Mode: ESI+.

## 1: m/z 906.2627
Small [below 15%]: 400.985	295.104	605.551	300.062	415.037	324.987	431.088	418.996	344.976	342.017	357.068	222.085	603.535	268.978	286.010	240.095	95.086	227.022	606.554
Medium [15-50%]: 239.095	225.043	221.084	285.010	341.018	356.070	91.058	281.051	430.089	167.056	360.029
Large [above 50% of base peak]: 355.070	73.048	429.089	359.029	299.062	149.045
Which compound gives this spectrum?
Not annotated. RT 815 s.

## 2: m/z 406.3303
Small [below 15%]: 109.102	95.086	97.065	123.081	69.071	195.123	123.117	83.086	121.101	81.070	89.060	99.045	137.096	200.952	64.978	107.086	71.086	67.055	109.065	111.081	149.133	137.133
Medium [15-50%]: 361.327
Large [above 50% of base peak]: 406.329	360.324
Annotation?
The ion is C23H45NNaO3+. Another ion of the same compound would help confirm this. (p = 0.97). RT 815 s.
Peak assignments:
  69.071 = C5H9+
  81.070 = C6H9+
  83.086 = C6H11+
  95.086 = C7H11+
  97.065 = C6H9O+
  99.045 = C5H7O2+
  109.102 = C8H13+
  121.101 = C9H13+
  123.081 = C8H11O+
  123.117 = C9H15+
  137.096 = C9H13O+
  360.324 = C22H43NNaO+
  406.329 = precursor

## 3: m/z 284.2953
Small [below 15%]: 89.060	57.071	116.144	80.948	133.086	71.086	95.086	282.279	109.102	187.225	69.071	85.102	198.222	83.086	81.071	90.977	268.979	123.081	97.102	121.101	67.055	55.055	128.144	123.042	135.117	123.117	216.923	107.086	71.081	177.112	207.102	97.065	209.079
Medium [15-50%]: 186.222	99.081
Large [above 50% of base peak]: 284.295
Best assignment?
Likely formula C18H37NO ([M+H]+, ion C18H38NO+). (p = 0.90). RT 815 s.
Peak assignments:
  55.055 = C4H7+
  57.071 = C4H9+
  67.055 = C5H7+
  69.071 = C5H9+
  71.086 = C5H11+
  81.071 = C6H9+
  83.086 = C6H11+
  85.102 = C6H13+
  95.086 = C7H11+
  97.065 = C6H9O+
  97.102 = C7H13+
  99.081 = C6H11O+
  107.086 = C8H11+
  109.102 = C8H13+
  116.144 = C7H18N+
  121.101 = C9H13+
  123.117 = C9H15+
  128.144 = C8H18N+
  135.117 = C10H15+
  186.222 = C12H28N+
  198.222 = C13H28N+
  284.295 = precursor

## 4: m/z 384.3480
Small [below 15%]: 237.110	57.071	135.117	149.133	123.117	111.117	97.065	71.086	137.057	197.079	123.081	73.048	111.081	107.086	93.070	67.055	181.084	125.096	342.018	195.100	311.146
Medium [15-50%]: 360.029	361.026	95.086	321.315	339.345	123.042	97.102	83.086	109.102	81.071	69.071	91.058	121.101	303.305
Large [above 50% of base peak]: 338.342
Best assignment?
The ion is C23H46NO3+. (p = 0.99). RT 816 s.
Peak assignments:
  57.071 = C4H9+
  67.055 = C5H7+
  69.071 = C5H9+
  71.086 = C5H11+
  81.071 = C6H9+
  83.086 = C6H11+
  93.070 = C7H9+
  95.086 = C7H11+
  97.065 = C6H9O+
  97.102 = C7H13+
  107.086 = C8H11+
  109.102 = C8H13+
  111.081 = C7H11O+
  111.117 = C8H15+
  121.101 = C9H13+
  123.081 = C8H11O+
  123.117 = C9H15+
  125.096 = C8H13O+
  135.117 = C10H15+
  149.133 = C11H17+
  303.305 = C22H39+
  321.315 = C22H41O+
  338.342 = C22H44NO+

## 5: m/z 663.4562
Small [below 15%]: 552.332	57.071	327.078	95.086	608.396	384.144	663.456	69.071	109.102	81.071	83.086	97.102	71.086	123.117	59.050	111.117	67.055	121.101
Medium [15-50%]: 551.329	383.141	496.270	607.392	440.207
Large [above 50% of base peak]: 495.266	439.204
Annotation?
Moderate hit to Tris(2,4-di-tert-butylphenyl)phosphate, O(c1ccc(C(C)(C)C)cc1C(C)(C)C)P(=O)(Oc1ccc(C(C)(C)C)cc1C(C)(C)C)Oc1ccc(C(C)(C)C)cc1C(C)(C)C; C42H63O4P as [M+H]+. The formula is firmer than the structure. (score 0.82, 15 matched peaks). RT 817 s.
Peak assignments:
  327.078 = C18H16O4P+
  383.141 = C22H24O4P+
  439.204 = C26H32O4P+
  495.266 = C30H40O4P+
  551.329 = C34H48O4P+
  607.392 = C38H56O4P+
  663.456 = precursor

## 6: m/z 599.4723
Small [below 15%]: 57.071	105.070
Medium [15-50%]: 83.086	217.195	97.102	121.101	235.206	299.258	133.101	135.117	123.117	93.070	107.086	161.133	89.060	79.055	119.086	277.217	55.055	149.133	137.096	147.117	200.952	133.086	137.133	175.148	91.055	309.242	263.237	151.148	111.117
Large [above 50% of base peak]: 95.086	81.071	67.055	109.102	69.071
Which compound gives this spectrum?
Formula only (level 4): C38H62O5, [M+H]+. RT 817 s.
Peak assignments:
  55.055 = C4H7+
  57.071 = C4H9+
  67.055 = C5H7+
  69.071 = C5H9+
  79.055 = C6H7+
  81.071 = C6H9+
  83.086 = C6H11+
  91.055 = C7H7+
  93.070 = C7H9+
  95.086 = C7H11+
  97.102 = C7H13+
  105.070 = C8H9+
  107.086 = C8H11+
  109.102 = C8H13+
  111.117 = C8H15+
  119.086 = C9H11+
  121.101 = C9H13+
  123.117 = C9H15+
  133.101 = C10H13+
  135.117 = C10H15+
  137.096 = C9H13O+
  137.133 = C10H17+
  147.117 = C11H15+
  149.133 = C11H17+
  151.148 = C11H19+
  161.133 = C12H17+
  175.148 = C13H19+
  217.195 = C16H25+
  235.206 = C16H27O+
  263.237 = C18H31O+
  277.217 = C18H29O2+
  299.258 = C18H35O3+
  309.242 = C19H33O3+

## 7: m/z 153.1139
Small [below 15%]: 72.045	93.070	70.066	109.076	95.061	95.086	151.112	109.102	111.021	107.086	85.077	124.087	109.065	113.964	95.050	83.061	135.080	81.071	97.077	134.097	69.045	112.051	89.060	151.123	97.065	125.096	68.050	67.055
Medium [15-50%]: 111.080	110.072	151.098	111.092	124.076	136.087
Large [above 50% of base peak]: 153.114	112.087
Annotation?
The ion is C7H13N4+. (p = 0.99). RT 818 s.
Peak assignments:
  67.055 = C5H7+
  68.050 = C4H6N+
  69.045 = C3H5N2+
  70.066 = C4H8N+
  83.061 = C4H7N2+
  85.077 = C4H9N2+
  95.061 = C5H7N2+
  97.077 = C5H9N2+
  109.076 = C6H9N2+
  110.072 = C5H8N3+
  111.092 = C6H11N2+
  112.087 = C5H10N3+
  124.087 = C6H10N3+
  136.087 = C7H10N3+
  153.114 = precursor

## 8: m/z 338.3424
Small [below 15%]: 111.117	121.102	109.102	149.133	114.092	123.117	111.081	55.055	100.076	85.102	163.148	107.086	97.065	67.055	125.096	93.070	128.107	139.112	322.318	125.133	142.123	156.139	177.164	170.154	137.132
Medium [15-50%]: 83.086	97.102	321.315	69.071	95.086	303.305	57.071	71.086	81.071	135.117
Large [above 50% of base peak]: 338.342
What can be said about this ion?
FA 22:1 amide, C22H43NO, [M+H]+ (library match). May be an in-source fragment of scan 4. RT 818 s.
Peak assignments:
  55.055 = C4H7+
  57.071 = C4H9+
  67.055 = C5H7+
  69.071 = C5H9+
  71.086 = C5H11+
  81.071 = C6H9+
  83.086 = C6H11+
  85.102 = C6H13+
  93.070 = C7H9+
  95.086 = C7H11+
  97.065 = C6H9O+
  97.102 = C7H13+
  100.076 = C5H10NO+
  107.086 = C8H11+
  109.102 = C8H13+
  111.081 = C7H11O+
  111.117 = C8H15+
  114.092 = C6H12NO+
  121.102 = C9H13+
  123.117 = C9H15+
  125.096 = C8H13O+
  125.133 = C9H17+
  128.107 = C7H14NO+
  135.117 = C10H15+
  137.132 = C10H17+
  139.112 = C9H15O+
  142.123 = C8H16NO+
  149.133 = C11H17+
  156.139 = C9H18NO+
  163.148 = C12H19+
  170.154 = C10H20NO+
  177.164 = C13H21+
  303.305 = C22H39+
  321.315 = C22H41O+
  338.342 = precursor

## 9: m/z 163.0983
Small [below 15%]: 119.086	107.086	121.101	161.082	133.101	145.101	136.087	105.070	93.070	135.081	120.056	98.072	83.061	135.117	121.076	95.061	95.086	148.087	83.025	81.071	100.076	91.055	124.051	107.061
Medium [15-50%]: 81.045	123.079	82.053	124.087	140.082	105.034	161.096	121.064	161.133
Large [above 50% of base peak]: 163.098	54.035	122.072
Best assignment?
The ion is C8H11N4+. (p = 1.00). RT 819 s.
Peak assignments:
  54.035 = C3H4N+
  81.045 = C4H5N2+
  81.071 = C6H9+
  83.061 = C4H7N2+
  95.061 = C5H7N2+
  98.072 = C4H8N3+
  107.061 = C6H7N2+
  120.056 = C6H6N3+
  121.064 = C6H7N3+•
  121.076 = C7H9N2+
  122.072 = C6H8N3+
  123.079 = C6H9N3+•
  124.087 = C6H10N3+
  136.087 = C7H10N3+
  163.098 = precursor

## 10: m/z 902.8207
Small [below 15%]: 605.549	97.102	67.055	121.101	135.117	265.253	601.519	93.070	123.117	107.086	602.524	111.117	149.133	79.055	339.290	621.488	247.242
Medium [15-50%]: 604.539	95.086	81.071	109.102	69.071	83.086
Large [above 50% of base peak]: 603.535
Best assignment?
Lipid: TG 54:3 (C57H104O6, [M+NH4]+). Only the total of carbons and double bonds is known. RT 819 s.
Peak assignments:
  67.055 = C5H7+
  69.071 = C5H9+
  79.055 = C6H7+
  81.071 = C6H9+
  83.086 = C6H11+
  93.070 = C7H9+
  95.086 = C7H11+
  97.102 = C7H13+
  107.086 = C8H11+
  109.102 = C8H13+
  111.117 = C8H15+
  121.101 = C9H13+
  123.117 = C9H15+
  135.117 = C10H15+
  149.133 = C11H17+
  265.253 = C18H33O+
  339.290 = C21H39O3+
  601.519 = C39H69O4+
  603.535 = C39H71O4+
  605.549 = C39H73O4+

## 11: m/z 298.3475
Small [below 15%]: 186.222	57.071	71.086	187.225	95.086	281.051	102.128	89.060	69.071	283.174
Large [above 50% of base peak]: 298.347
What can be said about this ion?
The ion is C20H44N+. (p = 0.97). RT 820 s.
Peak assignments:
  57.071 = C4H9+
  69.071 = C5H9+
  71.086 = C5H11+
  102.128 = C6H16N+
  186.222 = C12H28N+
  298.347 = precursor

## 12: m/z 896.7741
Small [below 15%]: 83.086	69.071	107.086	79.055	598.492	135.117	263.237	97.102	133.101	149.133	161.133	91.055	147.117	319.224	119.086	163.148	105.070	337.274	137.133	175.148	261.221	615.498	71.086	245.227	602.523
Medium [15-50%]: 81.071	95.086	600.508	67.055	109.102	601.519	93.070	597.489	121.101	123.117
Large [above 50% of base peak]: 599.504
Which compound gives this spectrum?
triacylglycerol; TG 54:6; C57H98O6; [M+NH4]+. Only the total of carbons and double bonds is known. RT 820 s.
Peak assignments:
  67.055 = C5H7+
  69.071 = C5H9+
  71.086 = C5H11+
  79.055 = C6H7+
  81.071 = C6H9+
  83.086 = C6H11+
  91.055 = C7H7+
  93.070 = C7H9+
  95.086 = C7H11+
  97.102 = C7H13+
  105.070 = C8H9+
  107.086 = C8H11+
  109.102 = C8H13+
  119.086 = C9H11+
  121.101 = C9H13+
  123.117 = C9H15+
  133.101 = C10H13+
  135.117 = C10H15+
  137.133 = C10H17+
  147.117 = C11H15+
  149.133 = C11H17+
  161.133 = C12H17+
  163.148 = C12H19+
  175.148 = C13H19+
  245.227 = C18H29+
  261.221 = C18H29O+
  263.237 = C18H31O+
  337.274 = C21H37O3+
  597.489 = C39H65O4+
  599.504 = C39H67O4+
  601.519 = C39H69O4+
  615.498 = C39H67O5+

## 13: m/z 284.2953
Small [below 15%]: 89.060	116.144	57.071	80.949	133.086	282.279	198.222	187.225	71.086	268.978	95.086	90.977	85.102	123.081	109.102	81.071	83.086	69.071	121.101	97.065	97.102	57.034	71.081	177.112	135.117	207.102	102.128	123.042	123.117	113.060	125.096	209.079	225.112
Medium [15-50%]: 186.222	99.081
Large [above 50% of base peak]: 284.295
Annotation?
Likely formula C18H37NO ([M+H]+, ion C18H38NO+). (p = 0.91). RT 821 s.
Peak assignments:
  57.034 = C3H5O+
  57.071 = C4H9+
  69.071 = C5H9+
  71.086 = C5H11+
  81.071 = C6H9+
  83.086 = C6H11+
  85.102 = C6H13+
  95.086 = C7H11+
  97.065 = C6H9O+
  97.102 = C7H13+
  99.081 = C6H11O+
  102.128 = C6H16N+
  109.102 = C8H13+
  116.144 = C7H18N+
  121.101 = C9H13+
  123.117 = C9H15+
  125.096 = C8H13O+
  135.117 = C10H15+
  186.222 = C12H28N+
  198.222 = C13H28N+
  284.295 = precursor

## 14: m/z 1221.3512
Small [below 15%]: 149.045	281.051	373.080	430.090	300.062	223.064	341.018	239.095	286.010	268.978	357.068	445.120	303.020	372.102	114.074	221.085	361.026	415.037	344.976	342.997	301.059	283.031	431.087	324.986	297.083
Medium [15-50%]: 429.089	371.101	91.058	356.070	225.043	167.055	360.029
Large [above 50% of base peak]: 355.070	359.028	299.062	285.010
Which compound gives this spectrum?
Unknown. RT 822 s.

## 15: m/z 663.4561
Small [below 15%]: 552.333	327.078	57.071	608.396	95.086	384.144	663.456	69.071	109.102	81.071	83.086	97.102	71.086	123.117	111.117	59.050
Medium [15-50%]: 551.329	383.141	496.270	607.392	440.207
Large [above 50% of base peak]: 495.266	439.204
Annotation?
Level 3: C42H63O4P | [M+H]+ | Tris(2,4-di-tert-butylphenyl)phosphate or isomer | CC(C)(C)c1ccc(OP(=O)(Oc2ccc(C(C)(C)C)cc2C(C)(C)C)Oc2ccc(C(C)(C)C)cc2C(C)(C)C)c(C(C)(C)C)c1. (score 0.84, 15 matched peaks). RT 823 s.
Peak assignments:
  327.078 = C18H16O4P+
  383.141 = C22H24O4P+
  439.204 = C26H32O4P+
  495.266 = C30H40O4P+
  551.329 = C34H48O4P+
  607.392 = C38H56O4P+
  663.456 = precursor

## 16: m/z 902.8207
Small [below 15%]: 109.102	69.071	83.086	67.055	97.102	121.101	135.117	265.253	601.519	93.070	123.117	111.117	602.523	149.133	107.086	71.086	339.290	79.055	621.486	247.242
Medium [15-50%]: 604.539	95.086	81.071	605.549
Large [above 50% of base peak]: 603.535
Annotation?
triacylglycerol; TG 54:3; C57H104O6; [M+NH4]+. RT 825 s.
Peak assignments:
  67.055 = C5H7+
  69.071 = C5H9+
  71.086 = C5H11+
  81.071 = C6H9+
  83.086 = C6H11+
  93.070 = C7H9+
  95.086 = C7H11+
  97.102 = C7H13+
  107.086 = C8H11+
  109.102 = C8H13+
  111.117 = C8H15+
  121.101 = C9H13+
  123.117 = C9H15+
  135.117 = C10H15+
  149.133 = C11H17+
  265.253 = C18H33O+
  339.290 = C21H39O3+
  601.519 = C39H69O4+
  603.535 = C39H71O4+
  605.549 = C39H73O4+

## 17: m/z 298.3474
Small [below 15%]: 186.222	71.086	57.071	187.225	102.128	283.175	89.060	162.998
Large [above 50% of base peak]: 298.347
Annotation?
The ion is C20H44N+. (p = 1.00). RT 826 s.
Peak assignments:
  57.071 = C4H9+
  71.086 = C5H11+
  102.128 = C6H16N+
  186.222 = C12H28N+
  298.347 = precursor

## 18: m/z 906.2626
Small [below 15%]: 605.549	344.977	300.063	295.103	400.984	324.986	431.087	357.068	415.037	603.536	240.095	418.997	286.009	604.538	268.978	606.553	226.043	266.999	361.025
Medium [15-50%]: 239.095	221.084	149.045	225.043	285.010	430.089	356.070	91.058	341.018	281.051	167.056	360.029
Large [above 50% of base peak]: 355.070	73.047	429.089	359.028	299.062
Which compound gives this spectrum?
Unassigned. RT 826 s.

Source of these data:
Listed for the study as a whole: Synechococcus, environmental samples
Instrument: Q Exactive HF-X
Preparation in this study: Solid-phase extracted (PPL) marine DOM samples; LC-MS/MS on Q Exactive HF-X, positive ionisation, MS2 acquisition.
Method: positive mode, MS2, Q Exactive HF-X
Dataset: DOM Interlab-LCMS 2021 - lab 18
Keywords: DOM, Interlab LCMS
